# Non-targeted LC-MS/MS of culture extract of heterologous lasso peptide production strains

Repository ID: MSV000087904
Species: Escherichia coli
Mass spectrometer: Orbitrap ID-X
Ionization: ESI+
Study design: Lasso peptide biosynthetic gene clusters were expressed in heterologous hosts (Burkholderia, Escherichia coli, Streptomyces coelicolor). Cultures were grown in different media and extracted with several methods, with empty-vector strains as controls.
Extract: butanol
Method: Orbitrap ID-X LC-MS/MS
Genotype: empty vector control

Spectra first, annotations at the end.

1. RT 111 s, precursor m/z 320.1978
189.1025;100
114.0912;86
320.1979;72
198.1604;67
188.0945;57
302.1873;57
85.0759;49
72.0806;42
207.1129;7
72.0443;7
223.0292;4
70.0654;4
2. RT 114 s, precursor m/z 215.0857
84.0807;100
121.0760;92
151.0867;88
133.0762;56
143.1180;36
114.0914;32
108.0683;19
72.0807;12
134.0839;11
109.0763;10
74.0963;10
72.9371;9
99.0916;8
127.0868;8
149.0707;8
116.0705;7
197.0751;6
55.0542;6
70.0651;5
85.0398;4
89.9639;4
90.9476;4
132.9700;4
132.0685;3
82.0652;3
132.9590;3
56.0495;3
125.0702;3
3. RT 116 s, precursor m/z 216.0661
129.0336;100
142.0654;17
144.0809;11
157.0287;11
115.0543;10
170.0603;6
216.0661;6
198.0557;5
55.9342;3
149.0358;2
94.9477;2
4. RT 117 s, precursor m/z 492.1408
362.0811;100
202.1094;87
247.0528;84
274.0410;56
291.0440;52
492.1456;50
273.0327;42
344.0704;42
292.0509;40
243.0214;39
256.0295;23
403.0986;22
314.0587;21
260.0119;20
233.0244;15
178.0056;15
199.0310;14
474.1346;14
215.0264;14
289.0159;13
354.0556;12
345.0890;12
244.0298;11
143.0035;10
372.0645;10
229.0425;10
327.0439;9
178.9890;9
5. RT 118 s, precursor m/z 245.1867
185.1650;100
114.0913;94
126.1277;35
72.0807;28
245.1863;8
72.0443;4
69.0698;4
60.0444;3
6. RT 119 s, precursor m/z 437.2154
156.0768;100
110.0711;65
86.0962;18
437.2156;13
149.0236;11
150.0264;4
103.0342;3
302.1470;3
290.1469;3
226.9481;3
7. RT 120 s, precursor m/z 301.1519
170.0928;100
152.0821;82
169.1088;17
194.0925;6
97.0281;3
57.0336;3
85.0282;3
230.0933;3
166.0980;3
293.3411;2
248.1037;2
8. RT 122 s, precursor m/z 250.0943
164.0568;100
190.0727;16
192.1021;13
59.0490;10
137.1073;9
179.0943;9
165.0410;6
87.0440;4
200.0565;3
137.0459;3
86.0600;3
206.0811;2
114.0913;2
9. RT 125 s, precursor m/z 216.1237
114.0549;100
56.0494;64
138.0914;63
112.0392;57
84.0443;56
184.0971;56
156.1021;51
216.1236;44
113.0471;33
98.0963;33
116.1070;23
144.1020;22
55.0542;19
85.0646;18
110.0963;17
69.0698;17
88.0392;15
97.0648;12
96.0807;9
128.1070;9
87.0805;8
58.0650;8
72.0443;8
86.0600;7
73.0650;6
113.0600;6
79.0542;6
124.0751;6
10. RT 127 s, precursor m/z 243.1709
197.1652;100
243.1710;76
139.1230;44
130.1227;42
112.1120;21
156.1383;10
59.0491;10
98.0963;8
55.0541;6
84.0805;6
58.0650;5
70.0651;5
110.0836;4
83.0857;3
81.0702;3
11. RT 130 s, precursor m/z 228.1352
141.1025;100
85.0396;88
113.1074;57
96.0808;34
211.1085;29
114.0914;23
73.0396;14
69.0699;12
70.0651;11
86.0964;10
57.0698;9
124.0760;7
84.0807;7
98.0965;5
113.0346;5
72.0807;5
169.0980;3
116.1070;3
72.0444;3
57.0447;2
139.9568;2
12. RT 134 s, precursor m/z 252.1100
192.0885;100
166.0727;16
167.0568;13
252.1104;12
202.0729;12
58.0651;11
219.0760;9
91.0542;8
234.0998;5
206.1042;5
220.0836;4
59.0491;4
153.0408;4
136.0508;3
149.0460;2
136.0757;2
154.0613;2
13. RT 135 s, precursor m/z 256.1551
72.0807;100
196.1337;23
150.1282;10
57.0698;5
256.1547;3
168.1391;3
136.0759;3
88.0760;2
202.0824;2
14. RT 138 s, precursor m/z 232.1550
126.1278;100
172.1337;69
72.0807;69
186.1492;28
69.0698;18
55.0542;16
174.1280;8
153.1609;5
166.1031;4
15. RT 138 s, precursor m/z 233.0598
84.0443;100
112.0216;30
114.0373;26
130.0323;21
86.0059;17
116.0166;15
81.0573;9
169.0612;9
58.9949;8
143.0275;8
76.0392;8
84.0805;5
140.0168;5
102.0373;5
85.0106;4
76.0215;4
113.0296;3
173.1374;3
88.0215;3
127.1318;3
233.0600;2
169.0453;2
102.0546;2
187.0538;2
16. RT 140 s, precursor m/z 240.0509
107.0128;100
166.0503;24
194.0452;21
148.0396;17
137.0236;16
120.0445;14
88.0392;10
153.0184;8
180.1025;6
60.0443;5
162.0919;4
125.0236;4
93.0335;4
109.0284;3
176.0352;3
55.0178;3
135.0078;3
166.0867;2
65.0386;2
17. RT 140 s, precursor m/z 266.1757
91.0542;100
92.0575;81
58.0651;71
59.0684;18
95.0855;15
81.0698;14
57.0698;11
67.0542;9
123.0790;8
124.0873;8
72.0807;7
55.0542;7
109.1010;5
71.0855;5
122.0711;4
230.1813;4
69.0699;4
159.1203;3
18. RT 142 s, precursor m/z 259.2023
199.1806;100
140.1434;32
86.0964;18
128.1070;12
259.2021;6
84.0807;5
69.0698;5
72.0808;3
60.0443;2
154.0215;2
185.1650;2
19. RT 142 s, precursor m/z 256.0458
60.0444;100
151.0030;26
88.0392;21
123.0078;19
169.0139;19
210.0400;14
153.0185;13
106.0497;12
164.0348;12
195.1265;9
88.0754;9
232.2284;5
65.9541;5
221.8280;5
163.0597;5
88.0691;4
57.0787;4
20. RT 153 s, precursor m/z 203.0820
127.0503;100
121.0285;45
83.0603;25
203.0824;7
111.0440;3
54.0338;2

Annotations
1 (320.1978): Best ion formula, uncertain: C17H26N3O3+. Estimated probability 0.83.
Annotated peaks: 70.0654 C4H8N+; 72.0443 C3H6NO+; 72.0806 C4H10N+; 85.0759 C4H9N2+; 114.0912 C6H12NO+; 188.0945 C11H12N2O+•; 189.1025 C11H13N2O+; 198.1604 C10H20N3O+; 207.1129 C11H15N2O2+; 302.1873 C17H24N3O2+ (loss of H2O); 320.1979 precursor
2 (215.0857): Ion C9H15N2O2S+, likely [M+H]+ of C9H14N2O2S; structure open.
Annotated peaks: 55.0542 C4H7+; 70.0651 C4H8N+; 72.0807 C4H10N+; 74.0963 C4H12N+; 84.0807 C5H10N+; 85.0398 C3H5N2O+; 89.9639 CNO2S+; 99.0916 C5H11N2+; 108.0683 C6H8N2+•; 109.0763 C6H9N2+; 114.0914 C6H12NO+; 116.0705 C5H10NO2+ (loss of C4H5NS); 121.0760 C7H9N2+ (loss of C2H6O2S); 127.0868 C6H11N2O+ (loss of C3H4OS); 133.0762 C8H9N2+ (loss of CH6O2S); 134.0839 C8H10N2+•; 143.1180 C7H15N2O+ (loss of C2OS); 149.0707 C8H9N2O+ (loss of CH6OS); 151.0867 C8H11N2O+ (loss of CH4OS); 197.0751 C9H13N2OS+ (loss of H2O)
3 (216.0661): The ion is C12H10NO3+.
Annotated peaks: 115.0543 C9H7+; 129.0336 C9H5O+ (loss of C3H5NO2); 142.0654 C10H8N+ (loss of C2H2O3); 144.0809 C10H10N+ (loss of C2O3); 170.0603 C11H8NO+ (loss of CH2O2); 198.0557 C12H8NO2+ (loss of H2O); 216.0661 precursor
4 (492.1408): Not annotated.
5 (245.1867): Ion C12H25N2O3+, likely [M+H]+ of C12H24N2O3; structure open. Likely class: Carboxylic acids and derivatives. Estimated probability 1.00.
Possible structures for C12H24N2O3 [M+H]+ (probability): COC(=O)C(NCCCCNC(C)=O)C(C)C (in silico) 0.13; something else 0.87
Annotated peaks: 72.0443 C3H6NO+; 72.0807 C4H10N+; 114.0913 C6H12NO+; 126.1277 C8H16N+; 185.1650 C10H21N2O+ (loss of C2H4O2); 245.1863 precursor
6 (437.2154): The ion is C19H29N6O6+. Likely class: Polypeptides.
Annotated peaks: 86.0962 C5H12N+; 110.0711 C5H8N3+; 149.0236 C8H5O3+; 156.0768 C6H10N3O2+; 437.2156 precursor
7 (301.1519): Ion C12H21N4O5+, likely [M+H]+ of C12H20N4O5; structure open. Estimated probability 0.99.
Possible structures for C12H20N4O5 [M+H]+ (probability): CCCc1nc(C(N)=O)c(N)n1C1OC(CO)C(O)C1O (in silico) 0.10; something else 0.90
Annotated peaks: 152.0821 C7H10N3O+; 169.1088 C7H13N4O+; 170.0928 C7H12N3O2+; 194.0925 C9H12N3O2+
8 (250.0943): Ion C10H12N5O3+, likely [M+H]+ of C10H11N5O3; structure open.
Annotated peaks: 59.0490 C3H7O+; 164.0568 C6H6N5O+ (loss of C4H6O2); 165.0410 C6H5N4O2+ (loss of C4H7NO); 190.0727 C8H8N5O+ (loss of C2H4O2)
9 (216.1237): The ion is C10H18NO4+. Estimated probability 0.99.
Annotated peaks: 55.0542 C4H7+; 56.0494 C3H6N+; 58.0650 C3H8N+; 69.0698 C5H9+; 72.0443 C3H6NO+; 73.0650 C4H9O+; 79.0542 C6H7+; 84.0443 C4H6NO+; 85.0646 C5H9O+; 86.0600 C4H8NO+; 87.0805 C5H11O+; 88.0392 C3H6NO2+; 96.0807 C6H10N+; 97.0648 C6H9O+; 98.0963 C6H12N+; 110.0963 C7H12N+; 112.0392 C5H6NO2+; 113.0600 C6H9O2+; 114.0549 C5H8NO2+; 116.1070 C6H14NO+; 124.0751 C7H10NO+ (loss of C3H8O3); 128.1070 C7H14NO+ (loss of C3H4O3); 138.0914 C8H12NO+ (loss of C2H6O3); 144.1020 C7H14NO2+ (loss of C3H4O2); 156.1021 C8H14NO2+ (loss of C2H4O2); 184.0971 C9H14NO3+ (loss of CH4O); 216.1236 precursor
10 (243.1709): Ion C12H23N2O3+, likely [M+H]+ of C12H22N2O3; structure open. Likely class: Carboxylic acids and derivatives. Estimated probability 0.96.
Annotated peaks: 55.0541 C4H7+; 58.0650 C3H8N+; 59.0491 C3H7O+; 70.0651 C4H8N+; 84.0805 C5H10N+; 98.0963 C6H12N+; 112.1120 C7H14N+; 130.1227 C7H16NO+; 139.1230 C8H15N2+; 156.1383 C9H18NO+ (loss of C3H5NO2); 197.1652 C11H21N2O+ (loss of CH2O2); 243.1710 precursor
11 (228.1352): Ion C10H18N3O3+, likely [M+H]+ of C10H17N3O3; structure open. Likely class: Carboxylic acids and derivatives.
Possible structures for C10H17N3O3 [M+H]+ (probability): Cordycedipeptide A, CCC(C)C1NC(=O)C(CC(N)=O)NC1=O 0.38; CC(C)CC1NC(=O)C(CC(N)=O)NC1=O 0.18; something else 0.44
Annotated peaks: 57.0698 C4H9+; 69.0699 C5H9+; 70.0651 C4H8N+; 72.0807 C4H10N+; 73.0396 C2H5N2O+; 84.0807 C5H10N+; 85.0396 C3H5N2O+; 86.0964 C5H12N+; 96.0808 C6H10N+; 98.0965 C6H12N+; 113.0346 C4H5N2O2+; 113.1074 C6H13N2+; 114.0914 C6H12NO+; 124.0760 C7H10NO+; 141.1025 C7H13N2O+ (loss of C3H5NO2); 211.1085 C10H15N2O3+ (loss of NH3)
12 (252.1100): Ion C10H14N5O3+, likely [M+H]+ of C10H13N5O3; structure open. Estimated probability 0.91.
Annotated peaks: 58.0651 C3H8N+; 91.0542 C7H7+; 166.0727 C6H8N5O+ (loss of C4H6O2); 167.0568 C6H7N4O2+ (loss of C4H7NO); 192.0885 C8H10N5O+ (loss of C2H4O2); 202.0729 C9H8N5O+ (loss of CH6O2); 206.1042 C9H12N5O+ (loss of CH2O2); 220.0836 C9H10N5O2+ (loss of CH4O); 252.1104 precursor
13 (256.1551): Best ion formula, uncertain: C13H22NO4+.
Annotated peaks: 57.0698 C4H9+; 72.0807 C4H10N+; 150.1282 C10H16N+; 196.1337 C11H18NO2+ (loss of C2H4O2); 256.1547 precursor
14 (232.1550): The ion is C11H22NO4+. Likely class: Carboxylic acids and derivatives.
Annotated peaks: 55.0542 C4H7+; 69.0698 C5H9+; 72.0807 C4H10N+; 126.1278 C8H16N+; 172.1337 C9H18NO2+ (loss of C2H4O2); 186.1492 C10H20NO2+ (loss of CH2O2)
15 (233.0598): The ion is C8H13N2O4S+. Likely class: Carboxylic acids and derivatives.
Annotated peaks: 58.9949 C2H3S+; 76.0392 C2H6NO2+; 84.0443 C4H6NO+; 84.0805 C5H10N+; 85.0106 C4H5S+; 86.0059 C3H4NS+; 102.0373 C4H8NS+; 112.0216 C5H6NS+; 114.0373 C5H8NS+; 116.0166 C4H6NOS+; 130.0323 C5H8NOS+; 140.0168 C6H6NOS+ (loss of C2H7NO3); 143.0275 C5H7N2OS+ (loss of C3H6O3); 169.0612 C7H9N2O3+ (loss of CH4OS); 233.0600 precursor
16 (240.0509): The ion is C10H10NO6+. Estimated probability 1.00.
Annotated peaks: 60.0443 C2H6NO+; 88.0392 C3H6NO2+; 120.0445 C7H6NO+; 137.0236 C7H5O3+; 148.0396 C8H6NO2+ (loss of C2H4O4); 153.0184 C7H5O4+ (loss of C3H5NO2); 166.0503 C8H8NO3+ (loss of C2H2O3); 194.0452 C9H8NO4+ (loss of CH2O2)
17 (266.1757): Ion C15H24NO3+, likely [M+H]+ of C15H23NO3; structure open. Estimated probability 0.91.
Annotated peaks: 55.0542 C4H7+; 57.0698 C4H9+; 58.0651 C3H8N+; 67.0542 C5H7+; 71.0855 C5H11+; 72.0807 C4H10N+; 81.0698 C6H9+; 91.0542 C7H7+; 95.0855 C7H11+; 109.1010 C8H13+
18 (259.2023): Ion C13H27N2O3+, likely [M+H]+ of C13H26N2O3; structure open. Likely class: Carboxylic acids and derivatives. Estimated probability 0.99.
Annotated peaks: 69.0698 C5H9+; 84.0807 C5H10N+; 86.0964 C5H12N+; 128.1070 C7H14NO+; 140.1434 C9H18N+; 199.1806 C11H23N2O+ (loss of C2H4O2); 259.2021 precursor
19 (256.0458): The ion is C10H10NO7+. Likely class: Carboxylic acids and derivatives. Estimated probability 1.00.
Annotated peaks: 60.0444 C2H6NO+; 88.0392 C3H6NO2+; 153.0185 C7H5O4+; 164.0348 C8H6NO3+ (loss of C2H4O4); 169.0139 C7H5O5+ (loss of C3H5NO2); 210.0400 C9H8NO5+ (loss of CH2O2)
20 (203.0820): Ion C11H11N2O2+, likely [M+H]+ of C11H10N2O2; structure open. Estimated probability 0.84.
Possible structures for C11H10N2O2 [M+H]+ (probability): (4-hydroxyphenyl)-(1-methylimidazol-2-yl)methanone, Cn1ccnc1C(=O)c1ccc(O)cc1 0.19; 3-(furan-2-yl)-1-(1-methylimidazol-2-yl)prop-2-en-1-one, Cn1ccnc1C(=O)C=Cc1ccco1 0.09; Cn1ccnc1C(=O)c1ccccc1O (in silico) 0.04; something else 0.68
Annotated peaks: 83.0603 C4H7N2+; 121.0285 C7H5O2+ (loss of C4H6N2); 127.0503 C5H7N2O2+ (loss of C6H4); 203.0824 precursor
